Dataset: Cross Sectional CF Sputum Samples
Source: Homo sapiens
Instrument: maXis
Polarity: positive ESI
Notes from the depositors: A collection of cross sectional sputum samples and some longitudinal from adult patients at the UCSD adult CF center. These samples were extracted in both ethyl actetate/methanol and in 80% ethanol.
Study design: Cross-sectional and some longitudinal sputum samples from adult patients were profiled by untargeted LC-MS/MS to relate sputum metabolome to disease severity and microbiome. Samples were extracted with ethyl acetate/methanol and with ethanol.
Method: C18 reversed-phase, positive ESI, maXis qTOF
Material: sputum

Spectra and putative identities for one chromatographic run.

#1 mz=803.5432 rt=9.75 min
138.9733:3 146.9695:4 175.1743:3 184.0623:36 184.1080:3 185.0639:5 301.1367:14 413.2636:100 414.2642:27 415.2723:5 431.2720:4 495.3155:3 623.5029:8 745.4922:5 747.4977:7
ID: Ion formula C48H76NaO8+; adduct and structure open. Confidence 0.97.
Annotated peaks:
  413.2636 = C24H38NaO4+

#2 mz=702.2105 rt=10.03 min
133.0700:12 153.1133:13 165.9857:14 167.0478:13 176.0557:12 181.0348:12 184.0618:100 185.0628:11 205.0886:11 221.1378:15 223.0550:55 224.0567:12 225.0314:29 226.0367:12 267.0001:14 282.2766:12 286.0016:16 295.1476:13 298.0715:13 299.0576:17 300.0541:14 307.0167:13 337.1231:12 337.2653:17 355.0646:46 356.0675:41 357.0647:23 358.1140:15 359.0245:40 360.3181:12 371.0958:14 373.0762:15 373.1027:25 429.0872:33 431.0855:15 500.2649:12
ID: Level 4: C30H34F3N3O13 | [M+H]+.
Annotated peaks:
  176.0557 = C6H10NO5+
  181.0348 = C5H9O7+
  184.0618 = C5H11FNO5+
  221.1378 = C10H21O5+

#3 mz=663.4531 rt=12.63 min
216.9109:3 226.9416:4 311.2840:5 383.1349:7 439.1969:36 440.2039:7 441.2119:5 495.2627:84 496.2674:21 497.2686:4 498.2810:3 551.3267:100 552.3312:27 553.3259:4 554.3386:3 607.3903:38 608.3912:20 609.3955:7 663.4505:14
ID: [M+H]+ of Tris(2,4-di-tert-butylphenyl)phosphate (C42H63O4P); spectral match. CC(C)(C)c1ccc(OP(=O)(Oc2ccc(C(C)(C)C)cc2C(C)(C)C)Oc2ccc(C(C)(C)C)cc2C(C)(C)C)c(C(C)(C)C)c1. Compound class: Organic acids and derivatives > Organic phosphoric acids and derivatives.
Annotated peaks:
  495.2627 = C30H40O4P+
  551.3267 = C34H48O4P+
  607.3903 = C38H56O4P+ (loss of C4H8)
  663.4505 = C42H64O4P+ precursor
